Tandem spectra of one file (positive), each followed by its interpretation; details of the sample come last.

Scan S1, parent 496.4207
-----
(283.1740 33) "C12H27O7+"
(273.1760 23)
(133.0857 100)
(89.0593 87)
(88.1118 25)
(59.0602 23)
-----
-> Ion formula C26H58NO7+; adduct and structure open. Confidence 0.92. It comes off at 1147 s. CE 30.

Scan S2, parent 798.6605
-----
(499.3797 22)
(479.4089 100) "C30H55O4+"
(215.1637 22) "C12H23O3+"
(201.1644 29) "C15H21+"
(159.1171 15) "C12H15+"
(145.1016 14) "C11H13+"
(131.0853 21) "C10H11+"
(123.1165 36) "C9H15+"
(121.1011 23) "C9H13+"
(119.0857 15) "C9H11+"
(117.0701 20) "C9H9+"
(109.1011 16) "C8H13+"
(95.0854 36) "C7H11+"
(93.0701 12) "C7H9+"
-----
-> triacylglycerol; TG 47:6; C50H84O6; [M+NH4]+. It comes off at 1140 s. CE 30.

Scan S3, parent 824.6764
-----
(531.4462 18)
(527.4095 23) "C34H55O4+"
(505.4232 82) "C32H57O4+"
(201.1639 22) "C15H21+"
(161.1331 19) "C12H17+"
(135.1174 20) "C10H15+"
(133.1013 19) "C10H13+"
(123.1171 27) "C9H15+"
(121.1015 23) "C9H13+"
(119.0852 31) "C9H11+"
(109.1015 31) "C8H13+"
(107.0857 27) "C8H11+"
(95.0855 100) "C7H11+"
(93.0698 30) "C7H9+"
-----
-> C52H90NO6+; most likely C52H86O6 as [M+NH4]+. No structure assigned. Class: Glycerolipids. Confidence 0.94. It comes off at 1148 s. CE 30.

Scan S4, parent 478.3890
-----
(102.1280 3)
(88.1119 100) "C5H14N+"
(59.0603 3)
-----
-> Ion formula C29H52NO4+; adduct and structure open. Confidence 0.97. It comes off at 1146 s. CE 30.

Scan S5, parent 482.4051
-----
(376.7797 14)
(283.1757 59) "C12H27O7+"
(177.1125 19)
(133.0855 89)
(89.0597 100)
(88.1124 13)
-----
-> C25H56NO7+; most likely C25H52O7 as [M+NH4]+. No structure assigned. Class: Organooxygen compounds. Confidence 0.93. It comes off at 1150 s. CE 30.
Candidates for C25H52O7 [M+NH4]+, with the chance of each: 28% CCCCCCCCCCCCCOCCOCCOCCOCCOCCOCCO; 6% CCCCCCCCCCCC(C)OCCOCCOCCOCCOCCOCCO (in silico); 66% other

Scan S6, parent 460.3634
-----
(396.8104 18)
(383.3137 46)
(383.0340 18)
(159.0654 75) "C7H11O4+"
(135.0799 15) "C9H11O+"
(119.0855 60) "C9H11+"
(113.0107 18)
(102.1277 30)
(88.1119 100)
(50.9237 18)
-----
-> Ion formula C25H50NO6+; adduct and structure open. Confidence 0.96. It comes off at 1141 s. CE 30.

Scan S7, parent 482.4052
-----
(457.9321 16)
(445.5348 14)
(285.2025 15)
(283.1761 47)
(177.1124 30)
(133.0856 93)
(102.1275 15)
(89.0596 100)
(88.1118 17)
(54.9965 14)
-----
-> C25H56NO7+; most likely C25H52O7 as [M+NH4]+. No structure assigned. Confidence 0.92. It comes off at 1144 s. CE 30.
Candidates for C25H52O7 [M+NH4]+, with the chance of each: 28% CCCCCCCCCCCCCOCCOCCOCCOCCOCCOCCO; 6% CCCCCCCCCCCC(C)OCCOCCOCCOCCOCCOCCO (in silico); 66% other

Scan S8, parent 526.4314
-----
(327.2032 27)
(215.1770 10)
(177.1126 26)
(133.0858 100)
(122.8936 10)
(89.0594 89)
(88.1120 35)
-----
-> Ion formula C27H60NO8+; adduct and structure open. Class: Organooxygen compounds. Confidence 0.99. It comes off at 1142 s. CE 30.

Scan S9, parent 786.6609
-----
(611.5055 60)
(543.4435 69)
(519.4420 53)
(501.3958 69)
(491.4087 56) "C31H55O4+"
(465.3936 59) "C29H53O4+"
(184.0736 100)
(135.1172 65) "C10H15+"
(123.1169 78) "C9H15+"
(121.1016 50) "C9H13+"
(109.1013 45) "C8H13+"
(95.0852 85) "C7H11+"
(93.0697 63) "C7H9+"
(83.0855 51) "C6H11+"
-----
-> [M+NH4]+ of TG 46:5, C49H84O6 (rule-based lipid annotation). Only the total of carbons and double bonds is known. It comes off at 1149 s. CE 30.

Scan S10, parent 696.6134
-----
(578.5203 11)
(577.5186 88) "C37H69O4+"
(437.3630 13) "C27H49O4+"
(423.3466 18) "C26H47O4+"
(411.3468 100) "C25H47O4+"
(409.3311 81) "C25H45O4+"
(397.3307 15) "C24H45O4+"
(383.3158 15) "C23H43O4+"
(109.1009 16) "C8H13+"
(97.1010 13) "C7H13+"
(95.0853 24) "C7H11+"
(85.0647 30) "C5H9O+"
(83.0855 13) "C6H11+"
(81.0698 15) "C6H9+"
-----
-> triacylglycerol; TG 39:1; C42H78O6; [M+NH4]+. Sum composition; the individual chains are not resolved. It comes off at 1149 s. CE 30.

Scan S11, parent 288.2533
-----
(288.2539 17) "precursor"
(227.2010 21) "C14H27O2+"
(187.1070 9)
(155.0949 8)
(148.0544 7)
(106.0860 100) "C4H12NO2+"
(100.9899 8)
(88.1121 9) "C5H14N+"
(88.0758 32) "C4H10NO+"
-----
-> [M+H]+ of C16H33NO3: Lauryl diethanolamide, CCCCCCCCCCCC(=O)N(CCO)CCO, or an isomer much like it. Class: Fatty Acyls. Confidence 0.97. It comes off at 1146 s. CE 30.
Candidates for C16H33NO3 [M+H]+, with the chance of each: 16% Lauryl diethanolamide, CCCCCCCCCCCC(=O)N(CCO)CCO; 84% other

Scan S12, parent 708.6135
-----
(575.5032 38) "C37H67O4+"
(495.2621 5)
(424.3504 6)
(423.3468 100) "C26H47O4+"
(409.3309 6) "C25H45O4+"
(251.2371 6) "C17H31O+"
(135.1163 10) "C10H15+"
(121.1010 10) "C9H13+"
(109.1008 5) "C8H13+"
(99.0802 16) "C6H11O+"
(97.1009 6) "C7H13+"
(95.0853 13) "C7H11+"
(83.0855 8) "C6H11+"
(81.0697 10) "C6H9+"
-----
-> Lipid: TG 40:2 (C43H78O6, [M+NH4]+). Sum composition; the individual chains are not resolved. It comes off at 1139 s. CE 30.

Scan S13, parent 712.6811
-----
(695.6712 18)
(694.6703 100) "C44H88NO4+"
(676.6589 31) "C44H86NO3+"
(658.6531 7)
(314.3082 6)
(296.2952 23) "C19H38NO+"
(286.2738 31) "C17H36NO2+"
(278.2856 9)
(268.2637 74) "C17H34NO+"
(251.2373 13) "C17H31O+"
(250.2531 30) "C17H32N+"
(238.2531 7) "C16H32N+"
(182.0809 7)
(95.0856 6) "C7H11+"
-----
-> C44H90NO5+; most likely C44H89NO5 as [M+H]+. No structure assigned. Class: Sphingolipids. Confidence 0.98. It comes off at 1143 s. CE 30.

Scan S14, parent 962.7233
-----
(643.4713 51) "C43H63O4+"
(359.2582 42) "C23H35O3+"
(201.1636 77) "C15H21+"
(173.1323 33) "C13H17+"
(159.1167 49) "C12H15+"
(145.1011 64) "C11H13+"
(133.1010 53) "C10H13+"
(131.0854 100) "C10H11+"
(129.0700 32) "C10H9+"
(121.1010 45) "C9H13+"
(119.0853 71) "C9H11+"
(117.0697 71) "C9H9+"
(107.0853 40) "C8H11+"
(105.0697 53) "C8H9+"
-----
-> Ion formula C63H96NO6+; adduct and structure open. Class: Glycerolipids. Confidence 0.99. It comes off at 1146 s. CE 30.

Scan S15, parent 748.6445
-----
(629.5508 36) "C41H73O4+"
(601.5190 29) "C39H69O4+"
(505.4278 22)
(451.3797 36)
(449.3621 100) "C28H49O4+"
(423.3484 54)
(135.1167 15) "C10H15+"
(123.1174 13) "C9H15+"
(121.1015 24) "C9H13+"
(109.1014 23) "C8H13+"
(95.0856 47) "C7H11+"
(85.0648 14) "C5H9O+"
(83.0858 21) "C6H11+"
(81.0701 26) "C6H9+"
-----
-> [M+NH4]+ of TG 43:3, C46H82O6 (rule-based lipid annotation). Only the total of carbons and double bonds is known. It comes off at 1148 s. CE 30.

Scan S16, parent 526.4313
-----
(467.3570 10) "C24H51O8+"
(443.2614 11)
(327.2027 27)
(177.1126 18)
(174.7947 10)
(133.0860 96)
(125.0302 9)
(89.0595 100)
(88.1114 23)
-----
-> Ion formula C27H60NO8+; adduct and structure open. Confidence 0.99. It comes off at 1150 s. CE 30.

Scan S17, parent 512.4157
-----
(361.8494 21)
(327.2022 47)
(177.1121 46) "C8H17O4+"
(133.0858 98) "C6H13O3+"
(89.0596 100) "C4H9O2+"
(88.1122 44)
-----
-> Ion formula C26H58NO8+; adduct and structure open. Class: Organooxygen compounds. Confidence 0.99. It comes off at 1139 s. CE 30.

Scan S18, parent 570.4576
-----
(371.2287 21)
(314.0713 10)
(177.1122 23) "C8H17O4+"
(133.0856 72) "C6H13O3+"
(89.0595 100) "C4H9O2+"
(88.1120 28)
(67.9058 8)
-----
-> Ion formula C29H64NO9+; adduct and structure open. Confidence 0.97. It comes off at 1142 s. CE 30.

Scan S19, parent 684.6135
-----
(666.6637 16)
(523.4758 25)
(509.4561 39) "C32H61O4+"
(439.3796 46)
(426.3654 13)
(425.3618 100) "C26H49O4+"
(235.7536 12)
(137.1316 12) "C10H17+"
(123.1169 32) "C9H15+"
(88.1123 16)
(81.9924 12)
(81.0697 15) "C6H9+"
-----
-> Ion formula C41H82NO6+; adduct and structure open. Class: Glycerolipids. Confidence 0.98. It comes off at 1147 s. CE 30.

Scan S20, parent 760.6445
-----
(613.5214 36)
(585.4882 38) "C38H65O4+"
(517.4325 34)
(475.3813 53)
(465.3945 80)
(437.3645 86)
(163.1498 42)
(135.1169 58) "C10H15+"
(123.1173 66) "C9H15+"
(121.1013 66) "C9H13+"
(109.1012 41) "C8H13+"
(95.0855 100) "C7H11+"
(93.0694 36) "C7H9+"
(81.0699 61) "C6H9+"
-----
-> Ion formula C47H86NO6+; adduct and structure open. Class: Glycerolipids. Confidence 0.99. It comes off at 1142 s. CE 30.

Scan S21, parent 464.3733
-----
(102.1278 15) "C6H16N+"
(88.1120 39) "C5H14N+"
(74.0963 100) "C4H12N+"
(71.9010 10)
(55.9936 8)
-----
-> Ion formula C28H50NO4+; adduct and structure open. Confidence 0.98. It comes off at 1143 s. CE 30.

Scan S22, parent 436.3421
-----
(167.0337 24) "C8H7O4+"
(149.0231 100) "C8H5O3+"
(123.0797 2)
(113.0593 2)
(102.1273 2)
(99.0439 4) "C5H7O2+"
(97.0643 3)
(88.1119 10)
(74.0963 10)
(71.0853 15) "C5H11+"
(59.0603 5)
(59.0490 2)
(57.0698 9) "C4H9+"
-----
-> C26H46NO4+; most likely C26H42O4 as [M+NH4]+. No structure assigned. Class: Benzene and substituted derivatives. Confidence 0.97. It comes off at 1145 s. CE 30.

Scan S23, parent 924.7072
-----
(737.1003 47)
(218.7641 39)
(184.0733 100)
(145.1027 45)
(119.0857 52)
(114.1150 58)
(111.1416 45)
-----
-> Unassigned. It comes off at 1139 s. CE 30.

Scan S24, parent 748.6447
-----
(601.5183 73) "C39H69O4+"
(573.4895 28)
(505.4250 27) "C32H57O4+"
(491.4137 18)
(477.3993 20)
(451.3767 93) "C28H51O4+"
(449.3617 100) "C28H49O4+"
(263.2389 16)
(123.1169 29) "C9H15+"
(121.1014 14) "C9H13+"
(109.1013 24) "C8H13+"
(97.1009 12) "C7H13+"
(95.0854 92) "C7H11+"
(81.0699 33) "C6H9+"
-----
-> Lipid: TG 43:3 (C46H82O6, [M+NH4]+). It comes off at 1142 s. CE 30.

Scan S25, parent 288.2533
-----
(288.2540 23) "precursor"
(227.2008 17) "C14H27O2+"
(181.9743 10)
(106.0862 100) "C4H12NO2+"
(88.0757 39) "C4H10NO+"
-----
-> [M+H]+ of C16H33NO3: Lauryl diethanolamide, CCCCCCCCCCCC(=O)N(CCO)CCO, or an isomer much like it. Class: Fatty Acyls. Confidence 0.99. It comes off at 1140 s. CE 30.
Candidates for C16H33NO3 [M+H]+, with the chance of each: 16% Lauryl diethanolamide, CCCCCCCCCCCC(=O)N(CCO)CCO; 84% other

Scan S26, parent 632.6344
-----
(632.6362 4) "precursor"
(268.2635 17) "C17H34NO+"
(251.2559 3)
(250.2527 100) "C17H32N+"
(238.2524 14) "C16H32N+"
-----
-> Ion formula C42H82NO2+; adduct and structure open. Class: Sphingolipids. Confidence 1.00. It comes off at 1141 s. CE 30.

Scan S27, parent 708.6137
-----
(607.3914 11)
(603.5357 38) "C42H69NO+•"
(575.5049 10) "C40H65NO+•"
(551.3296 18)
(495.2664 22)
(423.3468 100) "C26H47O4+"
(395.3163 72)
(135.1173 17) "C10H15+"
(121.1011 19) "C9H13+"
(109.1012 18) "C8H13+"
(97.1010 10) "C7H13+"
(95.0855 17) "C7H11+"
(83.0856 10) "C6H11+"
(81.0701 17) "C6H9+"
-----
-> Ion formula C43H82NO6+; adduct and structure open. Class: Glycerolipids. Confidence 0.99. It comes off at 1145 s. CE 30.

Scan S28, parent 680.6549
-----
(644.6306 11)
(551.3290 9)
(496.2750 8)
(495.2600 8)
(399.7933 7)
(279.6907 8)
(278.2848 22)
(268.2644 8)
(250.2525 100) "C17H32N+"
(238.2536 19)
(88.1120 27) "C5H14N+"
-----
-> C43H86NO4+; most likely C43H85NO4 as [M+H]+. No structure assigned. Class: Sphingolipids. Confidence 0.96. It comes off at 1145 s. CE 30.

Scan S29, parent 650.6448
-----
(632.6354 6)
(614.6216 2)
(382.4059 2)
(268.2632 16) "C17H34NO+"
(251.2574 5)
(250.2528 100) "C17H32N+"
(238.2533 11) "C16H32N+"
-----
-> C42H84NO3+; most likely C42H83NO3 as [M+H]+. No structure assigned. Class: Sphingolipids. Confidence 0.99. It comes off at 1139 s. CE 30.

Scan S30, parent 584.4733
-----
(476.3429 20)
(430.9658 18)
(177.1125 45) "C8H17O4+"
(133.0862 100) "C6H13O3+"
(89.0595 74) "C4H9O2+"
(88.1120 38)
-----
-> Ion formula C30H66NO9+; adduct and structure open. Confidence 0.97. It comes off at 1141 s. CE 30.

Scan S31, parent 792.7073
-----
(561.4918 24)
(306.9207 21)
(197.0799 20) "C10H13O4+"
(184.0746 21) "C12H10NO+"
(88.1120 100)
(86.0919 18)
-----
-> Ion formula C49H94NO6+; adduct and structure open. Class: Glycerolipids. Confidence 0.93. It comes off at 1150 s. CE 30.

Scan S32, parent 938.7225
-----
(619.4728 65) "C41H63O4+"
(361.2726 52)
(184.0735 58)
(173.1326 46) "C13H17+"
(161.1328 81) "C12H17+"
(159.1160 47) "C12H15+"
(147.1170 45) "C11H15+"
(133.1013 78) "C10H13+"
(131.0856 81) "C10H11+"
(119.0854 100) "C9H11+"
(117.0701 70) "C9H9+"
(109.1007 45) "C8H13+"
(107.0853 49) "C8H11+"
(105.0696 78) "C8H9+"
-----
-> Tentative: TG 58:13 (C61H92O6, [M+NH4]+). Compound class: triacylglycerol. It comes off at 1148 s. CE 30.

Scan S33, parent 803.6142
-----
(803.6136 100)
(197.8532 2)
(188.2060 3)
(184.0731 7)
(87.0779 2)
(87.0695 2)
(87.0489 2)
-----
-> Not annotated. It comes off at 1145 s. CE 30.

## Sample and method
Source: Caenorhabditis elegans
Acquired on: Thermo Orbitrap ID-X Tribrid
Run details: genotype: wild type; material: whole worms (day 1 adults); medium: NGM plates with OP50, 51 mM NaCl; time: day 1 adult; method: positive mode lipidomics, C18; sample source: C.Elegans tissue
Data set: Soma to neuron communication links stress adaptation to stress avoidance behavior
